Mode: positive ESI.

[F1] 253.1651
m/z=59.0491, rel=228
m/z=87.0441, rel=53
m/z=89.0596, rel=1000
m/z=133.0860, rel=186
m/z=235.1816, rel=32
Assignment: Likely formula C11H24O6 ([M+H]+, ion C11H25O6+). Likely class: Organooxygen compounds. Retention time: 2.9 min.
Assigned peaks: 89.0596 C4H9O2+ (loss of C7H16O4); 87.0441 C4H7O2+ (loss of C7H18O4); 59.0491 C3H7O+ (loss of C8H18O5)
Possible structures for C11H24O6 [M+H]+ (probability): CC(CO)OCCOCCOCCOCCO (in silico) 0.11; other 0.89

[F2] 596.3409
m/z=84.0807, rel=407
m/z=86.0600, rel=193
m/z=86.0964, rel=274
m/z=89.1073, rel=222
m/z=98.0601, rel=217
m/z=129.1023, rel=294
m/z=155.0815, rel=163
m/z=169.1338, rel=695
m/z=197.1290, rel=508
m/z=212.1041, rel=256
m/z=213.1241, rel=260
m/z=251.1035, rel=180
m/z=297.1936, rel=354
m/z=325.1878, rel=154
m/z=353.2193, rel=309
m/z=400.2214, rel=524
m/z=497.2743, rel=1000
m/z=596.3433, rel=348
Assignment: Likely formula C27H45N7O8 ([M+H]+, ion C27H46N7O8+). Likely class: Polypeptides. Retention time: 2.9 min.
Assigned peaks: 596.3433 C27H46N7O8+ precursor; 353.2193 C17H29N4O4+; 325.1878 C15H25N4O4+; 297.1936 C16H27NO4+•; 213.1241 C10H17N2O3+; 212.1041 C11H16O4+•; 197.1290 C10H17N2O2+; 169.1338 C9H17N2O+; 155.0815 C7H11N2O2+; 129.1023 C6H13N2O+; 98.0601 C5H8NO+; 89.1073 C4H13N2+; 86.0964 C5H12N+; 86.0600 C4H8NO+; 84.0807 C5H10N+

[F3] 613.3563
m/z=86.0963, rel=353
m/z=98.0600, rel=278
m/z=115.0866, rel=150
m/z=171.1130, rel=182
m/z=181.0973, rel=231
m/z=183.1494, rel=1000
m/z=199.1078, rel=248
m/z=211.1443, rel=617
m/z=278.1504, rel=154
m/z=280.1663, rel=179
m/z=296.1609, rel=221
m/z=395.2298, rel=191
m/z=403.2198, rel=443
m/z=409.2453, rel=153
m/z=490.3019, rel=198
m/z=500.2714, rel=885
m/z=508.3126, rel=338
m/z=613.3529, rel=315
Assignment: Likely formula C28H48N6O9 ([M+H]+, ion C28H49N6O9+). Likely class: Polypeptides. Retention time: 3.0 min.
Assigned peaks: 613.3529 C28H49N6O9+ precursor; 508.3126 C25H42N5O6+ (loss of C3H7NO3); 500.2714 C22H38N5O8+ (loss of C6H11NO); 409.2453 C20H33N4O5+; 403.2198 C17H31N4O7+; 395.2298 C19H31N4O5+; 296.1609 C14H22N3O4+; 280.1663 C14H22N3O3+; 278.1504 C14H20N3O3+; 211.1443 C11H19N2O2+; 199.1078 C9H15N2O3+; 183.1494 C10H19N2O+; 181.0973 C9H13N2O2+; 171.1130 C8H15N2O2+; 115.0866 C5H11N2O+; 98.0600 C5H8NO+; 86.0963 C5H12N+

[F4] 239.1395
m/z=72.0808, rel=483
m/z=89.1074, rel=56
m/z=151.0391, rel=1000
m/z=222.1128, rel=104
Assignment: Likely formula C12H18N2O3 ([M+H]+, ion C12H19N2O3+). Retention time: 2.9 min.
Assigned peaks: 222.1128 C12H16NO3+ (loss of NH3); 151.0391 C8H7O3+ (loss of C4H12N2); 89.1074 C4H13N2+ (loss of C8H6O3); 72.0808 C4H10N+ (loss of C8H9NO3)
Possible structures for C12H18N2O3 [M+H]+ (probability): COc1cc(C(=O)NCCCCN)ccc1O (in silico) 0.21; other 0.79

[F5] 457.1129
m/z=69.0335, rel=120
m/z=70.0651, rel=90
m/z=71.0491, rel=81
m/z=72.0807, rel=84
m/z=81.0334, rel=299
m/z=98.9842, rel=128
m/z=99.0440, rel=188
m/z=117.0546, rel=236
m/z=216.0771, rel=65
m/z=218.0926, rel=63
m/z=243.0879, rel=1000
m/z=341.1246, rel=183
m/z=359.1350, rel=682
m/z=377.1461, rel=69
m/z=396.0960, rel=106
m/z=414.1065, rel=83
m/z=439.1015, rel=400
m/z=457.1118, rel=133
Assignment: C17H21N4O9P, seen as [M+H]+. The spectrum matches flavin mononucleotide, Cc1cc2nc3c(=O)[nH]c(=O)nc-3n(CC(O)C(O)C(O)COP(=O)(O)O)c2cc1C (MSI level 2). Belongs to Flavin nucleotides. Retention time: 2.8 min.
Assigned peaks: 457.1118 C17H22N4O9P+ precursor; 439.1015 C17H20N4O8P+ (loss of H2O); 414.1065 C16H21N3O8P+ (loss of HNCO); 396.0960 C16H19N3O7P+ (loss of CH3NO2); 377.1461 C17H21N4O6+ (loss of HPO3); 359.1350 C17H19N4O5+ (loss of H3PO4); 243.0879 C12H11N4O2+ (*n1c2nc(=O)[nH]c(=O)c-2nc2cc(C)c(C)cc21); 218.0926 C11H12N3O2+; 216.0771 C11H10N3O2+; 117.0546 C5H9O3+; 99.0440 C5H7O2+; 98.9842 H4O4P+; 81.0334 C5H5O+; 71.0491 C4H7O+; 69.0335 C4H5O+

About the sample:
Source: Burkholderia
Instrument: Orbitrap ID-X
Preparation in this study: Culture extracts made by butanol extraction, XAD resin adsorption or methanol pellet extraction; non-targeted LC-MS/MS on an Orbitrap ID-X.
Run details: method: Orbitrap ID-X LC-MS/MS; extract: XAD resin
Study: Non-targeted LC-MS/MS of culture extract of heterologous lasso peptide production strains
